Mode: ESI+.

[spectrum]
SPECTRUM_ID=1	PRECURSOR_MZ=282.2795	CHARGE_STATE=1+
95.0856 <6> (C7H11+);
97.1013 <9> (C7H13+);
109.1013 <5> (C8H13+);
111.1170 <7> (C8H15+);
114.0915 <8> (C6H12NO+);
121.1014 <4> (C9H13+);
128.1072 <7> (C7H14NO+);
135.1171 <7> (C10H15+);
142.1229 <4> (C8H16NO+);
149.1329 <6> (C11H17+);
163.1488 <5>;
247.2426 <23> (C18H31+ (H2O + NH3 lost));
265.2533 <21> (C18H33O+ (NH3 lost));
282.2798 <100> (C18H36NO+ (precursor))
Annotation: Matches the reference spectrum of FA 18:1 amide: C18H35NO, ion [M+H]+. (fatty acid amide). Retention 12.1 min.

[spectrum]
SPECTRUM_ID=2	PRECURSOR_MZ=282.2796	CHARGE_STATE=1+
95.0858 <5> (C7H11+);
97.1014 <9> (C7H13+);
111.1172 <7> (C8H15+);
114.0916 <8> (C6H12NO+);
121.1015 <4> (C9H13+);
128.1074 <6> (C7H14NO+);
135.1172 <6> (C10H15+);
142.1231 <5> (C8H16NO+);
149.1332 <5> (C11H17+);
156.1389 <4> (C9H18NO+);
163.1490 <4>;
247.2429 <22> (C18H31+ (H2O + NH3 lost));
265.2537 <22> (C18H33O+ (NH3 lost));
282.2802 <100> (C18H36NO+ (precursor))
Annotation: C18H35NO, seen as [M+H]+: FA 18:1 amide. Class: fatty acid amide. Retention 12.8 min.

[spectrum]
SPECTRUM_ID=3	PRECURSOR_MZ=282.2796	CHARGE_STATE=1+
95.0857 <5> (C7H11+);
97.1014 <10> (C7H13+);
100.0760 <4> (C5H10NO+);
109.1015 <4> (C8H13+);
111.1171 <7> (C8H15+);
114.0916 <8> (C6H12NO+);
128.1074 <6> (C7H14NO+);
135.1172 <6> (C10H15+);
142.1230 <5> (C8H16NO+);
149.1331 <6> (C11H17+);
163.1486 <5>;
247.2429 <24> (C18H31+ (H2O + NH3 lost));
265.2536 <20> (C18H33O+ (NH3 lost));
282.2801 <100> (C18H36NO+ (precursor))
Annotation: [M+H]+ of FA 18:1 amide, C18H35NO; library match, given at the level the spectrum supports. Class: fatty acid amide. Retention 12.9 min.

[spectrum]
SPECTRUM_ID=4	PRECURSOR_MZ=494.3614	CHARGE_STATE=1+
155.0105 <4> (C3H8O5P+);
322.3475 <100> (C22H44N+);
340.3579 <39> (C22H46NO+);
420.3245 <12> (C22H47NO4P+ (C3H6O2 lost));
476.3510 <20> (C25H51NO5P+ (H2O lost));
494.3610 <25> (C25H53NO6P+ (precursor))
Annotation: [M+H]+ of LPE O-20:1, C25H52NO6P. Retention 12.8 min.

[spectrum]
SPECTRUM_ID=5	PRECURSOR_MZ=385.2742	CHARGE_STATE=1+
91.0544 <34> (C7H7+);
93.0700 <43> (C7H9+);
95.0857 <31> (C7H11+);
105.0701 <30> (C8H9+);
107.0858 <28> (C8H11+);
117.0701 <19> (C9H9+);
119.0858 <33> (C9H11+);
121.1015 <20> (C9H13+);
131.0858 <30> (C10H11+);
133.1015 <26> (C10H13+);
145.1016 <20> (C11H13+);
147.1172 <13> (C11H15+);
159.1173 <13> (C12H15+);
385.2748 <100> (C25H37O3+ (precursor))
Annotation: Composition C25H37O3+; not identified further. Retention 11.9 min.

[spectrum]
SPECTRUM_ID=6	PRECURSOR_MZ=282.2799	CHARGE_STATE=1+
95.0856 <6> (C7H11+);
97.1012 <9> (C7H13+);
100.0757 <4> (C5H10NO+);
109.1013 <4> (C8H13+);
111.1170 <7> (C8H15+);
114.0915 <7> (C6H12NO+);
128.1072 <6> (C7H14NO+);
135.1170 <6> (C10H15+);
142.1228 <5> (C8H16NO+);
149.1329 <7> (C11H17+);
163.1486 <5>;
247.2425 <23> (C18H31+ (H2O + NH3 lost));
265.2531 <23> (C18H33O+ (NH3 lost));
282.2796 <100> (C18H36NO+ (precursor))
Annotation: C18H35NO, seen as [M+H]+: FA 18:1 amide. Class: fatty acid amide. Retention 10.2 min.

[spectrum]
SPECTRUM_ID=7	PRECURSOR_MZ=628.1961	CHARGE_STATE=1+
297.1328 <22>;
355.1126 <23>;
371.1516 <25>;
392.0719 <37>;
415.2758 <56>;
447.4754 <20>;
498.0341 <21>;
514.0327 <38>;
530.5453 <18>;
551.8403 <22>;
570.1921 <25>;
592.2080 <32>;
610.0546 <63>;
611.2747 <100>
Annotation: Unassigned. Retention 10.4 min.

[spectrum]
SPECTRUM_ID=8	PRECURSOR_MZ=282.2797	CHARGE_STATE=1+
95.0858 <9> (C7H11+);
97.1013 <16> (C7H13+);
100.0759 <8> (C5H10NO+);
109.1014 <8> (C8H13+);
111.1171 <11> (C8H15+);
114.0916 <15> (C6H12NO+);
128.1073 <11> (C7H14NO+);
135.1171 <12> (C10H15+);
142.1229 <7> (C8H16NO+);
149.1328 <9> (C11H17+);
163.1487 <7>;
247.2428 <30> (C18H31+ (H2O + NH3 lost));
265.2533 <24> (C18H33O+ (NH3 lost));
282.2799 <100> (C18H36NO+ (precursor))
Annotation: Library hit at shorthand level: FA 18:1 amide | C18H35NO | [M+H]+. Class: fatty acid amide. Retention 11.9 min.

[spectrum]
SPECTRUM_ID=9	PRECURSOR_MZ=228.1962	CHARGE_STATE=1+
95.0857 <53> (C7H11+);
97.1013 <26> (C7H13+);
109.1014 <51> (C8H13+);
111.0807 <10> (C7H11O+);
123.1169 <9> (C9H15+);
133.1015 <17> (C10H13+ (C3H13NO2 lost));
137.0965 <11>;
147.1173 <9> (C11H15+ (C2H11NO2 lost));
151.1485 <15> (C11H19+ (C2H7NO2 lost));
175.1487 <100> (C13H19+ (2 H2O + NH3 lost));
193.1593 <67> (C13H21O+ (H2O + NH3 lost));
210.1859 <62> (C13H24NO+ (H2O lost));
211.1702 <34> (C13H23O2+ (NH3 lost));
228.1962 <73> (C13H26NO2+ (precursor))
Annotation: Composition C13H26NO2+; not identified further. Class: Fatty Acyls. Retention 10.0 min.

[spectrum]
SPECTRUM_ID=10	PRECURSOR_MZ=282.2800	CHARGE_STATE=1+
95.0855 <4> (C7H11+);
97.1012 <9> (C7H13+);
100.0759 <5> (C5H10NO+);
109.1012 <5> (C8H13+);
111.1169 <7> (C8H15+);
114.0914 <8> (C6H12NO+);
121.1012 <4> (C9H13+);
128.1071 <6> (C7H14NO+);
135.1170 <7> (C10H15+);
142.1228 <5> (C8H16NO+);
149.1327 <5> (C11H17+);
247.2424 <19> (C18H31+ (H2O + NH3 lost));
265.2531 <20> (C18H33O+ (NH3 lost));
282.2797 <100> (C18H36NO+ (precursor))
Annotation: C18H35NO, seen as [M+H]+: FA 18:1 amide. Belongs to fatty acid amide. Retention 12.6 min.

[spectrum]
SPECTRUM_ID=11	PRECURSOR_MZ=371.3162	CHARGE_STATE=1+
95.0856 <10> (C7H11+);
97.0648 <5> (C6H9O+);
97.1012 <7> (C7H13+);
107.0859 <7> (C8H11+);
109.1012 <10> (C8H13+);
121.1013 <22> (C9H13+);
123.1175 <5> (C9H15+);
135.1171 <22> (C10H15+);
149.1328 <11> (C11H17+);
163.1488 <5> (C12H19+);
177.1644 <5> (C13H21+);
247.2426 <40>;
265.2534 <19> (C18H33O+);
309.2797 <100> (C20H37O2+ (C2H6O2 lost))
Annotation: Likely formula C22H42O4 ([M+H]+, ion C22H43O4+). Class: Fatty Acyls. Retention 10.9 min.
Chance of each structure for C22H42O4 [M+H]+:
  2-(2-hydroxyethoxy)ethyl (Z)-octadec-9-enoate, CCCCCCCCC=CCCCCCCCC(=O)OCCOCCO (0.48)
  none of these (0.52)

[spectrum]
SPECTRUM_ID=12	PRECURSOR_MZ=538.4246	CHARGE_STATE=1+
104.1072 <98> (C5H14NO+);
184.0739 <12> (C5H15NO4P+);
538.4251 <100> (C28H61NO6P+ (precursor))
Annotation: Composition C28H61NO6P+; not identified further. Retention 12.6 min.

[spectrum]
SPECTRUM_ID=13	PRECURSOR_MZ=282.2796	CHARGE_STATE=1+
95.0856 <5> (C7H11+);
97.1013 <10> (C7H13+);
100.0758 <5> (C5H10NO+);
109.1012 <5> (C8H13+);
111.1171 <8> (C8H15+);
114.0916 <7> (C6H12NO+);
121.1015 <5> (C9H13+);
128.1072 <5> (C7H14NO+);
135.1172 <6> (C10H15+);
142.1229 <4> (C8H16NO+);
149.1329 <6> (C11H17+);
247.2427 <23> (C18H31+ (H2O + NH3 lost));
265.2534 <21> (C18H33O+ (NH3 lost));
282.2799 <100> (C18H36NO+ (precursor))
Annotation: FA 18:1 amide, C18H35NO, [M+H]+ (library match). Class: fatty acid amide. Retention 14.2 min.

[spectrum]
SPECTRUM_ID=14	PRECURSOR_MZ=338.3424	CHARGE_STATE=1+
95.0857 <7>;
97.1014 <15> (C7H13+);
109.1016 <6> (C8H13+);
111.1171 <11> (C8H15+);
114.0916 <10> (C6H12NO+);
123.1170 <6> (C9H15+);
128.1074 <8> (C7H14NO+);
135.1172 <9> (C10H15+);
149.1331 <7> (C11H17+);
156.1389 <6> (C9H18NO+);
184.1703 <6> (C11H22NO+);
303.3056 <24> (C22H39+ (H2O + NH3 lost));
321.3164 <30> (C22H41O+ (NH3 lost));
338.3425 <100> (C22H44NO+ (precursor))
Annotation: C22H43NO, seen as [M+H]+: FA 22:1 amide. Class: fatty acid amide. Retention 14.2 min.

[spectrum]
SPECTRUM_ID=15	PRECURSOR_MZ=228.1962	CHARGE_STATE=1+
95.0856 <51> (C7H11+);
97.1014 <27> (C7H13+);
109.1013 <52> (C8H13+);
111.0808 <11> (C7H11O+);
119.0859 <15> (C9H11+);
133.1015 <10> (C10H13+ (C3H13NO2 lost));
137.0969 <15>;
147.1176 <11> (C11H15+ (C2H11NO2 lost));
151.1480 <17> (C11H19+ (C2H7NO2 lost));
175.1487 <100> (C13H19+ (2 H2O + NH3 lost));
193.1592 <61> (C13H21O+ (H2O + NH3 lost));
210.1857 <67> (C13H24NO+ (H2O lost));
211.1697 <31> (C13H23O2+ (NH3 lost));
228.1957 <75> (C13H26NO2+ (precursor))
Annotation: Composition C13H26NO2+; not identified further. Class: Fatty Acyls. Retention 10.1 min.

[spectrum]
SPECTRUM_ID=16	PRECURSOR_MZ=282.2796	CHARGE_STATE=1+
95.0857 <5> (C7H11+);
97.1013 <8> (C7H13+);
100.0760 <5> (C5H10NO+);
109.1014 <5> (C8H13+);
111.1170 <6> (C8H15+);
114.0915 <9> (C6H12NO+);
128.1072 <5> (C7H14NO+);
135.1172 <6> (C10H15+);
142.1228 <4> (C8H16NO+);
149.1329 <6> (C11H17+);
163.1486 <4>;
247.2427 <22> (C18H31+ (H2O + NH3 lost));
265.2534 <21> (C18H33O+ (NH3 lost));
282.2799 <100> (C18H36NO+ (precursor))
Annotation: FA 18:1 amide, C18H35NO, [M+H]+ (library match). The chain is known only by its carbons and double bonds. (fatty acid amide). Retention 13.3 min.

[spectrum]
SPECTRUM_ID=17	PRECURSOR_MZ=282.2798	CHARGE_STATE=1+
95.0857 <5> (C7H11+);
97.1013 <9> (C7H13+);
100.0758 <5> (C5H10NO+);
109.1014 <5> (C8H13+);
111.1170 <8> (C8H15+);
114.0915 <8> (C6H12NO+);
121.1016 <5> (C9H13+);
128.1073 <8> (C7H14NO+);
135.1170 <7> (C10H15+);
142.1231 <5> (C8H16NO+);
149.1328 <7> (C11H17+);
247.2428 <20> (C18H31+ (H2O + NH3 lost));
265.2533 <23> (C18H33O+ (NH3 lost));
282.2799 <100> (C18H36NO+ (precursor))
Annotation: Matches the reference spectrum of FA 18:1 amide: C18H35NO, ion [M+H]+. (fatty acid amide). Retention 14.0 min.

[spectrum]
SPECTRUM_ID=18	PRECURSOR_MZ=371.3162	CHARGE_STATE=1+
95.0856 <10> (C7H11+);
97.0648 <8> (C6H9O+);
107.0856 <8> (C8H11+);
109.1012 <11> (C8H13+);
121.1015 <21> (C9H13+);
123.1165 <6> (C9H15+);
129.0545 <9> (C6H9O3+);
135.1168 <16> (C10H15+);
149.1326 <11> (C11H17+);
158.9643 <17>;
247.2430 <39>;
265.2529 <15> (C18H33O+);
309.2797 <100> (C20H37O2+ (C2H6O2 lost));
312.3000 <7>
Annotation: Likely formula C22H42O4 ([M+H]+, ion C22H43O4+). Class: Fatty Acyls. Retention 11.3 min.
Chance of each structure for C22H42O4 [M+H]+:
  2-(2-hydroxyethoxy)ethyl (Z)-octadec-9-enoate, CCCCCCCCC=CCCCCCCCC(=O)OCCOCCO (0.48)
  none of these (0.52)

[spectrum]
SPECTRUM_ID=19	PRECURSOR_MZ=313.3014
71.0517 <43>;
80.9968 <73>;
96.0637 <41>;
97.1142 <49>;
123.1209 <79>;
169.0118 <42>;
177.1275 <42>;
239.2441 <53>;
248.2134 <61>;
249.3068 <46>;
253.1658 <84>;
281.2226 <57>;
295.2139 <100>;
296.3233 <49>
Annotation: No confident match or formula. Retention 13.0 min.

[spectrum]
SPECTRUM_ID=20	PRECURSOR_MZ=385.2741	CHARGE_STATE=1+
91.0544 <37> (C7H7+);
93.0700 <43> (C7H9+);
95.0858 <30> (C7H11+);
97.0649 <21> (C6H9O+);
105.0700 <24> (C8H9+);
107.0855 <28> (C8H11+);
109.0655 <25> (C7H9O+);
117.0701 <20> (C9H9+);
119.0857 <26> (C9H11+);
121.1015 <23> (C9H13+);
131.0863 <29> (C10H11+);
133.1024 <22> (C10H13+);
145.1017 <23> (C11H13+);
385.2754 <100> (C25H37O3+ (precursor))
Annotation: Composition C25H37O3+; not identified further. Retention 14.0 min.

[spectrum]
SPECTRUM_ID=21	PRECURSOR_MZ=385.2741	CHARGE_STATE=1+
91.0544 <39> (C7H7+);
93.0701 <50> (C7H9+);
95.0858 <38> (C7H11+);
105.0701 <32> (C8H9+);
107.0857 <34> (C8H11+);
117.0701 <22> (C9H9+);
119.0857 <38> (C9H11+);
121.1014 <19> (C9H13+);
131.0858 <32> (C10H11+);
133.1015 <28> (C10H13+);
145.1014 <19> (C11H13+);
147.1174 <16> (C11H15+);
159.1170 <16> (C12H15+);
385.2754 <100> (C25H37O3+ (precursor))
Annotation: Composition C25H37O3+; not identified further. Retention 11.8 min.

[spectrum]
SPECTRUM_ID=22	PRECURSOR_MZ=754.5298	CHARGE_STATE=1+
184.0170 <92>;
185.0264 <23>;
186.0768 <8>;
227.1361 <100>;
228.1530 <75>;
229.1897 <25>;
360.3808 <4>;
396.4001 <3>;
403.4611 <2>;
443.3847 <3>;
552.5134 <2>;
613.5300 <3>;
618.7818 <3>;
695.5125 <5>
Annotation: No annotation. Retention 13.3 min.

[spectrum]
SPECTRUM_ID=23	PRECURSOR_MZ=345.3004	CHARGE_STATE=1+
199.0682 <4>;
283.2637 <100> (C18H35O2+ (C2H6O2 lost));
304.9701 <5>
Annotation: Composition C20H41O4+; not identified further. Class: Fatty Acyls. Retention 10.7 min.
Chance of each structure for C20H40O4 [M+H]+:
  2-(2-hydroxyethoxy)ethyl hexadecanoate, CCCCCCCCCCCCCCCC(=O)OCCOCCO (0.35)
  14-(1-hydroxyethoxy)-3,3,14-trimethylpentadecanoic acid, CC(O)OC(C)(C)CCCCCCCCCCC(C)(C)CC(=O)O (0.04)
  none of these (0.61)

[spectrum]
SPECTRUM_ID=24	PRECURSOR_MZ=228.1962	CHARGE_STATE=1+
95.0857 <53> (C7H11+);
97.1013 <24> (C7H13+);
109.1014 <63> (C8H13+);
111.0805 <13> (C7H11O+);
119.0856 <13> (C9H11+);
123.1170 <15> (C9H15+);
133.1016 <20> (C10H13+ (C3H13NO2 lost));
137.0965 <15>;
151.1480 <19> (C11H19+ (C2H7NO2 lost));
175.1486 <100> (C13H19+ (2 H2O + NH3 lost));
193.1596 <82> (C13H21O+ (H2O + NH3 lost));
210.1858 <70> (C13H24NO+ (H2O lost));
211.1696 <42> (C13H23O2+ (NH3 lost));
228.1965 <84> (C13H26NO2+ (precursor))
Annotation: Composition C13H26NO2+; not identified further. Class: Fatty Acyls. Retention 10.7 min.

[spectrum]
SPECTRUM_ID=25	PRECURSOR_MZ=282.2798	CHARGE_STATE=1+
95.0857 <5> (C7H11+);
97.1013 <11> (C7H13+);
100.0758 <5> (C5H10NO+);
109.1015 <5> (C8H13+);
111.1170 <9> (C8H15+);
114.0916 <9> (C6H12NO+);
128.1073 <7> (C7H14NO+);
135.1172 <8> (C10H15+);
142.1230 <5> (C8H16NO+);
149.1329 <7> (C11H17+);
163.1487 <5>;
247.2428 <26> (C18H31+ (H2O + NH3 lost));
265.2534 <26> (C18H33O+ (NH3 lost));
282.2799 <100> (C18H36NO+ (precursor))
Annotation: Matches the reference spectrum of FA 18:1 amide: C18H35NO, ion [M+H]+. Class: fatty acid amide. Retention 9.8 min.

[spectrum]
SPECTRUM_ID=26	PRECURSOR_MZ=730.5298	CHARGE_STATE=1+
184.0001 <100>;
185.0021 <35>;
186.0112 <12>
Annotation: No annotation. Retention 13.7 min.

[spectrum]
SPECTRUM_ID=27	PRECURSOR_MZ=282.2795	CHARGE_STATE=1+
95.0857 <5> (C7H11+);
97.1013 <9> (C7H13+);
100.0760 <5> (C5H10NO+);
109.1014 <5> (C8H13+);
111.1170 <7> (C8H15+);
114.0915 <8> (C6H12NO+);
121.1013 <5> (C9H13+);
128.1074 <6> (C7H14NO+);
135.1171 <7> (C10H15+);
142.1230 <4> (C8H16NO+);
149.1328 <7> (C11H17+);
247.2427 <21> (C18H31+ (H2O + NH3 lost));
265.2534 <22> (C18H33O+ (NH3 lost));
282.2799 <100> (C18H36NO+ (precursor))
Annotation: Lipid FA 18:1 amide (C18H35NO, [M+H]+), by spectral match. Compound class: fatty acid amide. Retention 13.8 min.

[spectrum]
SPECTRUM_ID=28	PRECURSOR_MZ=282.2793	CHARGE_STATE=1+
95.0857 <5> (C7H11+);
97.1014 <9> (C7H13+);
100.0759 <5> (C5H10NO+);
109.1016 <5> (C8H13+);
111.1171 <7> (C8H15+);
114.0917 <7> (C6H12NO+);
128.1074 <7> (C7H14NO+);
135.1173 <7> (C10H15+);
142.1232 <5> (C8H16NO+);
149.1331 <7> (C11H17+);
163.1488 <5>;
247.2430 <22> (C18H31+ (H2O + NH3 lost));
265.2537 <23> (C18H33O+ (NH3 lost));
282.2801 <100> (C18H36NO+ (precursor))
Annotation: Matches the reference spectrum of FA 18:1 amide: C18H35NO, ion [M+H]+. The chain is known only by its carbons and double bonds. Belongs to fatty acid amide. Retention 14.4 min.

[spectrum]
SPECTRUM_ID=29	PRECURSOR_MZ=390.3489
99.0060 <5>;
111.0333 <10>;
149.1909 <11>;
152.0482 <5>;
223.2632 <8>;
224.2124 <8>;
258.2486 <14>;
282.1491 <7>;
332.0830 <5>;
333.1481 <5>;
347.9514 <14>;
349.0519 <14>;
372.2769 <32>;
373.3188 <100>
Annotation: Not annotated. Retention 10.9 min.

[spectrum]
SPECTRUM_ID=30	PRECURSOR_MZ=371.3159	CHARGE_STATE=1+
97.1010 <8> (C7H13+);
101.0600 <6> (C5H9O2+);
109.1015 <9> (C8H13+);
111.0442 <11> (C6H7O2+);
121.1011 <21> (C9H13+);
129.0554 <11> (C6H9O3+);
132.1020 <6>;
135.1173 <26> (C10H15+);
149.1330 <14> (C11H17+);
158.9645 <10>;
247.2428 <38>;
265.2524 <26> (C18H33O+);
309.2794 <100> (C20H37O2+ (C2H6O2 lost));
312.2989 <9>
Annotation: Likely formula C22H42O4 ([M+H]+, ion C22H43O4+). Class: Fatty Acyls. Retention 11.1 min.
Chance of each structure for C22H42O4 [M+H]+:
  2-(2-hydroxyethoxy)ethyl (Z)-octadec-9-enoate, CCCCCCCCC=CCCCCCCCC(=O)OCCOCCO (0.48)
  none of these (0.52)

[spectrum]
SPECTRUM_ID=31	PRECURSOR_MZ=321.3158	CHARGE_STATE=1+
95.0856 <7> (C7H11+);
97.1013 <12> (C7H13+);
109.1013 <8> (C8H13+);
111.0807 <2> (C7H11O+);
111.1170 <9> (C8H15+);
121.1017 <3> (C9H13+);
123.1170 <6> (C9H15+);
125.1325 <3> (C9H17+);
135.1171 <4> (C10H15+);
137.1325 <3> (C10H17+);
149.1329 <3> (C11H17+);
163.1485 <2> (C12H19+);
303.3053 <17> (C22H39+ (H2O lost));
321.3158 <100> (C22H41O+ (precursor))
Annotation: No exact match. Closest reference: Lactobacillic acid, CCCCCCC1CC1CCCCCCCCCC(=O)O ([M+H-H2O]+ 279.2682), shifted by +42.0470 (+C3H6). (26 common, 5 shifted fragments) Ion formula C22H41O+. Retention 14.4 min.

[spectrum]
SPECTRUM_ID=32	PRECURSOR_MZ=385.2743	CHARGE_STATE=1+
91.0543 <29> (C7H7+);
93.0700 <47> (C7H9+);
95.0856 <28> (C7H11+);
105.0700 <33> (C8H9+);
107.0859 <27> (C8H11+);
109.0649 <17> (C7H9O+);
117.0701 <17> (C9H9+);
119.0858 <37> (C9H11+);
121.1012 <18> (C9H13+);
131.0857 <31> (C10H11+);
133.1017 <26> (C10H13+);
145.1014 <20> (C11H13+);
159.1177 <15> (C12H15+);
385.2745 <100> (C25H37O3+ (precursor))
Annotation: Composition C25H37O3+; not identified further. Retention 12.1 min.

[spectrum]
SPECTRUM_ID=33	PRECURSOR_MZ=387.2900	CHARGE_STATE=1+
91.0544 <39> (C7H7+);
93.0699 <55> (C7H9+);
95.0857 <57> (C7H11+);
105.0699 <29> (C8H9+);
107.0856 <37> (C8H11+);
109.1014 <20> (C8H13+);
117.0706 <17> (C9H9+);
119.0859 <43> (C9H11+);
121.1015 <31> (C9H13+);
131.0861 <22> (C10H11+);
133.1014 <26> (C10H13+);
147.1180 <14> (C11H15+);
159.1176 <14> (C12H15+);
387.2909 <100> (C25H39O3+ (precursor))
Annotation: Composition C25H39O3+; not identified further. Retention 12.5 min.

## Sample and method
Organism or sample type: Homo sapiens
Mass spectrometer: LTQ Orbitrap Velos
Treatment: mock infection
Material: cells
Strain: HEK293T-ACE2
Project: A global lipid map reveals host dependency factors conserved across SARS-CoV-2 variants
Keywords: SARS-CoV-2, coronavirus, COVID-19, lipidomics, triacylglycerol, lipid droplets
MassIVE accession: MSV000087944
